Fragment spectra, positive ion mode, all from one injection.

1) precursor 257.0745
BIG PEAKS (>50%): 257.0740 [C14H13N2OS+ (precursor)], 209.0708 [C13H9N2O+ loss of CH4S]
MID-SIZE PEAKS (15-50%): 242.0503 [C13H10N2OS+•]
SMALL PEAKS (<15%): 241.0430 [C13H9N2OS+ loss of CH4], 196.0633
What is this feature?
C14H13N2OS+; most likely C14H12N2OS as [M+H]+. No structure assigned. RT = 377 s

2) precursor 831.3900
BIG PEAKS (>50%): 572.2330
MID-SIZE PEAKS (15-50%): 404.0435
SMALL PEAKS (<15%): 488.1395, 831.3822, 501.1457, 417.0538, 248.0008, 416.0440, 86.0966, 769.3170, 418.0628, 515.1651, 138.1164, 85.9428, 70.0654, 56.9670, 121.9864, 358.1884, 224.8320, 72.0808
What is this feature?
Unassigned. RT = 379 s

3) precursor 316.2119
BIG PEAKS (>50%): 102.0550 [C4H8NO2+], 74.0600 [C3H8NO+], 298.2010 [C16H28NO4+ loss of H2O], 197.1536 [C12H21O2+ (*C(=O)CC(=O)CCCCCCCCC)], 56.0498 [C3H6N+]
MID-SIZE PEAKS (15-50%): 120.0655 [C4H10NO3+ (*NC(CCO)C(=O)O)], 98.0601 [C5H8NO+], 71.0856 [C5H11+ (*CCCCC)]
SMALL PEAKS (<15%): 57.0701 [C4H9+ (*CCCC)], 155.1432 [C10H19O+ (*C(=O)CCCCCCCCC)], 144.0656 [C6H10NO3+ loss of C10H20O2], 81.0698 [C6H9+], 95.0855 [C7H11+], 270.2067 [C15H28NO3+ loss of CH2O2], 74.0236 [C2H4NO2+], 85.1013 [C6H13+ (*CCCCCC)], 240.1957 [C14H26NO2+ loss of C2H4O3], 316.2128 [C16H30NO5+ (precursor)], 71.0128 [C3H3O2+], 275.1835, 67.0544 [C5H7+], 256.1899 [C14H26NO3+ loss of C2H4O2], 252.1959 [C15H26NO2+ loss of CH2O2 + H2O], 84.0448 [C4H6NO+], 137.1328 [C10H17+ loss of C6H13NO5]
Which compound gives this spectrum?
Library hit: C(=O)(CC(=O)CCCCCCCCC)NC(CCO)C(=O)O; C16H29NO5; [M+H]+. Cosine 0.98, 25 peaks. RT = 380 s

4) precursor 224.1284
BIG PEAKS (>50%): 224.1279 [C12H18NO3+ (precursor)], 93.0700 [C7H9+ loss of C5H9NO3]
MID-SIZE PEAKS (15-50%): 165.0545 [C9H9O3+ loss of C3H9N], 121.0648 [C8H9O+ loss of C4H9NO2], 79.0542 [C6H7+ loss of C6H11NO3], 155.9748, 113.9637, 58.0654 [C3H8N+ loss of C9H10O3]
SMALL PEAKS (<15%): 200.9734, 159.9690, 131.9742, 91.0542 [C7H7+ loss of C5H11NO3], 177.9561, 60.0810 [C3H10N+ loss of C9H8O3], 95.0491 [C6H7O+ loss of C6H11NO2], 119.0491 [C8H7O+ loss of C4H11NO2], 141.9587, 156.9827, 114.9480, 56.9424, 132.9587, 174.9926, 96.9371, 72.9372, 60.0445
What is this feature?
Ion formula C12H18NO3+; adduct and structure open. RT = 380 s

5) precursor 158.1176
BIG PEAKS (>50%): 112.1122 [C7H14N+ loss of CH2O2]
MID-SIZE PEAKS (15-50%): 56.0498 [C3H6N+ loss of C5H10O2], 86.0965 [C5H12N+ loss of C3H4O2], 102.0550 [C4H8NO2+ loss of C4H8], 134.9724, 75.9354, 158.1175 [C8H16NO2+ (precursor)], 69.0700 [C5H9+ loss of C3H7NO2]
SMALL PEAKS (<15%): 102.0914 [C5H12NO+ loss of C3H4O], 116.9615, 70.0652 [C4H8N+ loss of C4H8O2], 125.0025, 81.0699 [C6H9+ loss of C2H7NO2], 57.0702 [C4H9+ loss of C4H7NO2], 140.1436, 71.0493 [C4H7O+ loss of C4H9NO], 93.9460, 95.0857 [C7H11+ loss of CH5NO2], 130.1229 [C7H16NO+ loss of CO], 97.0077, 112.0758 [C6H10NO+ loss of C2H6O], 130.0651, 113.0597 [C6H9O2+ loss of C2H7N], 85.0649 [C5H9O+ loss of C3H7NO], 67.0544, 74.9378, 55.0545, 74.0238
Annotation?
C8H16NO2+; most likely C8H15NO2 as [M+H]+. No structure assigned. RT = 381 s.
Candidates for C8H15NO2 [M+H]+, with the chance of each: 2-(ethenylamino)-4-methylpentanoic acid, C=CNC(CC(C)C)C(=O)O (0.12) | 2-methyl-4-(2-methylpropyl)-1,3-oxazolidin-5-one, CC(C)CC1NC(C)OC1=O (0.04) | not listed (0.84)

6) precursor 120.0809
BIG PEAKS (>50%): 120.0808 [C8H10N+ (precursor)]
MID-SIZE PEAKS (15-50%): 103.0542 [C8H7+ loss of NH3]
SMALL PEAKS (<15%): 92.0497 [C6H6N+ loss of C2H4], 93.0700 [C7H9+ loss of HCN], 74.0600, 97.0093, 88.0043, 102.0548, 65.0388 [C5H5+ loss of C3H5N], 95.0489, 91.0541 [C7H7+ loss of CH3N], 56.0496 [C3H6N+ loss of C5H4], 71.0452
What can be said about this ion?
Ion formula C8H10N+; adduct and structure open. Likely class: Organonitrogen compounds. RT = 382 s

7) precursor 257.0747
BIG PEAKS (>50%): 257.0740 [C14H13N2OS+ (precursor)], 209.0709 [C13H9N2O+ loss of CH4S]
SMALL PEAKS (<15%): 242.0505 [C13H10N2OS+•], 241.0424 [C13H9N2OS+ loss of CH4], 196.0630
What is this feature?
C14H13N2OS+; most likely C14H12N2OS as [M+H]+. No structure assigned. RT = 383 s

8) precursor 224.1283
BIG PEAKS (>50%): 224.1280 [C12H18NO3+ (precursor)]
MID-SIZE PEAKS (15-50%): 93.0699 [C7H9+ loss of C5H9NO3], 165.0547 [C9H9O3+ loss of C3H9N], 121.0648 [C8H9O+ loss of C4H9NO2], 79.0542 [C6H7+ loss of C6H11NO3], 159.9688, 155.9745
SMALL PEAKS (<15%): 91.0543 [C7H7+ loss of C5H11NO3], 200.9728, 58.0653 [C3H8N+ loss of C9H10O3], 113.9638, 177.9562, 131.9741, 60.0810 [C3H10N+ loss of C9H8O3], 95.0492 [C6H7O+ loss of C6H11NO2], 156.9826, 141.9585, 119.0489 [C8H7O+ loss of C4H11NO2], 114.9479, 132.9590, 72.9371, 148.1345, 157.1120, 81.9579, 75.9287
What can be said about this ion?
Ion formula C12H18NO3+; adduct and structure open. RT = 387 s

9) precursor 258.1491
BIG PEAKS (>50%): 258.1486 [C16H20NO2+ (precursor)]
MID-SIZE PEAKS (15-50%): 186.0548 [C11H8NO2+ loss of C5H12]
SMALL PEAKS (<15%): 175.0627 [C10H9NO2+•], 146.0600 [C9H8NO+ loss of C7H12O], 243.0585, 188.0706 [C11H10NO2+ loss of C5H10], 210.0781, 174.0552 [C10H8NO2+ loss of C6H12], 202.0861 [C12H12NO2+ loss of C4H8], 200.0703 [C12H10NO2+ loss of C4H10], 201.0783, 176.0703, 55.0545, 147.0673, 192.0646, 189.0780
What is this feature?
C16H20NO2+; most likely C16H19NO2 as [M+H]+. No structure assigned. Likely class: Quinolines and derivatives. RT = 387 s.
Candidates for C16H19NO2 [M+H]+, with the chance of each: CCCCCC=Cc1[nH]c2ccccc2c(=O)c1O (in silico) (0.11) | 3-[(E)-hept-2-enyl]-1-hydroxyquinolin-4-one, CCCCC=CCc1cn(O)c2ccccc2c1=O (0.10) | not listed (0.79)

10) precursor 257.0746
BIG PEAKS (>50%): 257.0739 [C14H13N2OS+ (precursor)], 209.0707 [C13H9N2O+ loss of CH4S]
SMALL PEAKS (<15%): 242.0506 [C13H10N2OS+•], 241.0430 [C13H9N2OS+ loss of CH4], 69.0698, 196.0637, 135.1171, 98.0601 [C5H8NO+ loss of C9H5NS], 153.1276, 57.0702, 186.0545, 111.1154, 208.8324, 130.8563, 68.9010
Identity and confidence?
C14H13N2OS+; most likely C14H12N2OS as [M+H]+. No structure assigned. RT = 389 s

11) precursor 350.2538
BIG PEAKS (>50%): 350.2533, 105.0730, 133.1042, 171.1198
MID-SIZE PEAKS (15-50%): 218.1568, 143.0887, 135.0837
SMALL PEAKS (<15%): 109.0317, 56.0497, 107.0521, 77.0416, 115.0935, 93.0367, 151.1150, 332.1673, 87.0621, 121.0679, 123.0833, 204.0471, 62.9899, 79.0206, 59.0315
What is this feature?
Unknown. RT = 392 s

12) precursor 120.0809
BIG PEAKS (>50%): 120.0807 [C8H10N+ (precursor)]
MID-SIZE PEAKS (15-50%): 103.0542 [C8H7+ loss of NH3]
SMALL PEAKS (<15%): 93.0700 [C7H9+ loss of HCN], 92.0494 [C6H6N+ loss of C2H4], 74.0601, 88.0045, 65.0389 [C5H5+ loss of C3H5N], 91.0543 [C7H7+ loss of CH3N], 97.0096, 96.0786, 93.0160, 88.0094
Annotation?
Ion formula C8H10N+; adduct and structure open. RT = 392 s

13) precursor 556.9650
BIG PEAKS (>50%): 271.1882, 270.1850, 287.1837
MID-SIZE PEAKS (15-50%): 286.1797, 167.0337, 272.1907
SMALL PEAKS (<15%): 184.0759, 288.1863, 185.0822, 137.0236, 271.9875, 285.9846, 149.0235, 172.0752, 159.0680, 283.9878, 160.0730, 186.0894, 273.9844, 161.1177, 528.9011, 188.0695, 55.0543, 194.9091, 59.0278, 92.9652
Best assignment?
Unknown. RT = 393 s

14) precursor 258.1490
BIG PEAKS (>50%): 258.1486 [C16H20NO2+ (precursor)]
MID-SIZE PEAKS (15-50%): 186.0548 [C11H8NO2+ loss of C5H12]
SMALL PEAKS (<15%): 175.0627 [C10H9NO2+•], 146.0601 [C9H8NO+ loss of C7H12O], 188.0707 [C11H10NO2+ loss of C5H10], 174.0549 [C10H8NO2+ loss of C6H12], 202.0865 [C12H12NO2+ loss of C4H8], 200.0700 [C12H10NO2+ loss of C4H10], 189.0784, 201.0784, 176.0705, 147.0683, 132.0439, 55.0545, 192.0649, 184.0741
Which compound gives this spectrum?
C16H20NO2+; most likely C16H19NO2 as [M+H]+. No structure assigned. Likely class: Quinolines and derivatives. RT = 399 s.
Candidates for C16H19NO2 [M+H]+, with the chance of each: CCCCCC=Cc1[nH]c2ccccc2c(=O)c1O (in silico) (0.11) | 3-[(E)-hept-2-enyl]-1-hydroxyquinolin-4-one, CCCCC=CCc1cn(O)c2ccccc2c1=O (0.10) | not listed (0.79)

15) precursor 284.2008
BIG PEAKS (>50%): 284.2005 [C19H26NO+ (precursor)]
MID-SIZE PEAKS (15-50%): 159.0676 [C10H9NO+•]
SMALL PEAKS (<15%): 172.0753 [C11H10NO+ loss of C8H16], 173.0839 [C11H11NO+•], 69.0701 [C5H9+], 198.0919 [C13H12NO+ loss of C6H14], 160.0762 [C10H10NO+ loss of C9H16], 186.0916 [C12H12NO+ loss of C7H14], 80.0065, 55.0543 [C4H7+]
Which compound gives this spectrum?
Ion formula C19H26NO+; adduct and structure open. Likely class: Quinolines and derivatives. RT = 400 s

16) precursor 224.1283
BIG PEAKS (>50%): 224.1281 [C12H18NO3+ (precursor)], 93.0699 [C7H9+ loss of C5H9NO3], 165.0546 [C9H9O3+ loss of C3H9N]
MID-SIZE PEAKS (15-50%): 200.9724, 155.9750, 159.9690, 113.9637, 121.0647 [C8H9O+ loss of C4H9NO2], 79.0542 [C6H7+ loss of C6H11NO3], 131.9741, 177.9566, 58.0654 [C3H8N+ loss of C9H10O3]
SMALL PEAKS (<15%): 141.9585, 156.9827, 91.0544 [C7H7+ loss of C5H11NO3], 72.9370, 60.0810 [C3H10N+ loss of C9H8O3], 132.9592, 95.0491 [C6H7O+ loss of C6H11NO2], 56.9425, 73.0648 [C4H9O+ loss of C8H9NO2], 96.9377, 67.8843, 90.9480, 51.0675
Identity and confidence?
Ion formula C12H18NO3+; adduct and structure open. RT = 401 s

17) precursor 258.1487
BIG PEAKS (>50%): 258.1485 [C16H20NO2+ (precursor)]
MID-SIZE PEAKS (15-50%): 186.0549 [C11H8NO2+ loss of C5H12]
SMALL PEAKS (<15%): 175.0628 [C10H9NO2+•], 146.0601 [C9H8NO+ loss of C7H12O], 174.0546 [C10H8NO2+ loss of C6H12], 188.0701 [C11H10NO2+ loss of C5H10], 176.0692, 202.0860 [C12H12NO2+ loss of C4H8], 200.0701 [C12H10NO2+ loss of C4H10], 189.0784, 201.0789, 62.0604, 192.0659, 55.0544, 78.1039, 98.9218
Which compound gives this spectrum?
C16H20NO2+; most likely C16H19NO2 as [M+H]+. No structure assigned. Likely class: Quinolines and derivatives. RT = 405 s.
Candidates for C16H19NO2 [M+H]+, with the chance of each: CCCCCC=Cc1[nH]c2ccccc2c(=O)c1O (in silico) (0.11) | 3-[(E)-hept-2-enyl]-1-hydroxyquinolin-4-one, CCCCC=CCc1cn(O)c2ccccc2c1=O (0.10) | not listed (0.79)

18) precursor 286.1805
BIG PEAKS (>50%): 286.1801 [C18H24NO2+ (precursor)]
MID-SIZE PEAKS (15-50%): 175.0626 [C10H9NO2+•]
SMALL PEAKS (<15%): 188.0706 [C11H10NO2+ loss of C7H14], 262.8930, 173.0831 [C11H11NO+•], 146.0601 [C9H8NO+ loss of C9H16O], 172.0753 [C11H10NO+ loss of C7H14O], 198.0913 [C13H12NO+ loss of C5H12O], 234.8974, 229.8913, 174.0549 [C10H8NO2+ loss of C8H16], 211.8820, 159.0674 [C10H9NO+•], 120.0809 [C8H10N+ loss of C10H14O2], 245.1298, 184.0748 [C12H10NO+ loss of C6H14O], 162.0547 [C9H8NO2+ loss of C9H16], 212.1080, 55.0545 [C4H7+], 186.0549 [C11H8NO2+ loss of C7H16], 70.0651 [C4H8N+], 99.9612, 111.9700, 66.9297, 68.0874
What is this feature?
Ion formula C18H24NO2+; adduct and structure open. Likely class: Quinolines and derivatives. RT = 406 s.
Candidates for C18H23NO2 [M+H]+, with the chance of each: 1-hydroxy-2-(non-1-en-1-yl)quinolin-4-one, CCCCCCCC=Cc1cc(=O)c2ccccc2n1O (0.39) | CCCCCCCC=Cc1[nH]c2ccccc2c(=O)c1O (in silico) (0.04) | not listed (0.57)

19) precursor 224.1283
BIG PEAKS (>50%): 224.1279 [C12H18NO3+ (precursor)], 93.0699 [C7H9+ loss of C5H9NO3]
MID-SIZE PEAKS (15-50%): 165.0546 [C9H9O3+ loss of C3H9N], 121.0647 [C8H9O+ loss of C4H9NO2], 155.9750, 58.0653 [C3H8N+ loss of C9H10O3], 159.9689, 200.9725, 79.0542 [C6H7+ loss of C6H11NO3], 113.9638
SMALL PEAKS (<15%): 91.0543 [C7H7+ loss of C5H11NO3], 131.9742, 177.9561, 60.0809 [C3H10N+ loss of C9H8O3], 156.9826, 119.0494 [C8H7O+ loss of C4H11NO2], 95.0491 [C6H7O+ loss of C6H11NO2], 56.9424, 141.9587, 132.9588, 114.9481, 79.0499, 90.9481, 72.9372, 102.9480, 123.0195, 153.9594
What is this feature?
Ion formula C12H18NO3+; adduct and structure open. RT = 408 s

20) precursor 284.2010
BIG PEAKS (>50%): 284.2006 [C19H26NO+ (precursor)]
SMALL PEAKS (<15%): 184.0756 [C12H10NO+ loss of C7H16], 185.0834 [C12H11NO+•], 172.0753 [C11H10NO+ loss of C8H16], 159.0681 [C10H9NO+•], 198.0924, 186.0912 [C12H12NO+ loss of C7H14], 199.0993 [C13H13NO+•], 168.0803 [C12H10N+ loss of C7H16O], 173.0835, 186.0560, 162.1321, 259.7589
Best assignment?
Ion C19H26NO+; neutral C19H25NO, RDBE 8; structure open. RT = 408 s

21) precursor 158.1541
BIG PEAKS (>50%): 112.1121 [C7H14N+ loss of C2H6O]
MID-SIZE PEAKS (15-50%): 56.0498 [C3H6N+ loss of C6H14O], 86.0964 [C5H12N+ loss of C4H8O], 158.1539 [C9H20NO+ (precursor)], 102.0549, 69.0699 [C5H9+ loss of C4H11NO]
SMALL PEAKS (<15%): 134.9723, 75.9353, 102.0914 [C5H12NO+ loss of C4H8], 70.0653 [C4H8N+ loss of C5H12O], 140.1433 [C9H18N+ loss of H2O], 57.0701 [C4H9+ loss of C5H11NO], 71.0492 [C4H7O+ loss of C5H13N], 130.1228 [C7H16NO+ loss of C2H4], 95.0856 [C7H11+ loss of C2H9NO], 116.9620, 85.0648 [C5H9O+ loss of C4H11N], 55.0545 [C4H7+ loss of C5H13NO], 112.0757, 81.0699 [C6H9+ loss of C3H11NO], 93.9460, 67.0543, 113.0597, 123.1170, 83.0855, 125.0026, 130.0652, 95.0489
What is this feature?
C9H20NO+; most likely C9H19NO as [M+H]+. No structure assigned. RT = 409 s

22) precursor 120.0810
BIG PEAKS (>50%): 120.0807 [C8H10N+ (precursor)]
MID-SIZE PEAKS (15-50%): 103.0541 [C8H7+ loss of NH3]
SMALL PEAKS (<15%): 92.0495 [C6H6N+ loss of C2H4], 93.0698 [C7H9+ loss of HCN], 65.0386 [C5H5+ loss of C3H5N], 91.0540 [C7H7+ loss of CH3N], 74.0600, 56.0496 [C3H6N+ loss of C5H4], 108.8553, 90.9222, 78.0340
What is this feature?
Ion formula C8H10N+; adduct and structure open. May be an in-source fragment. RT = 409 s

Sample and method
Species: Pseudomonas aeruginosa
Acquired on: Q Exactive
Material: culture
Extract: methanol
Strain: isolate VVP3
Medium: Lysogeny Broth (LB)
Health: cystic fibrosis clinical isolate
Title: P aeruginosa specialized metabolome
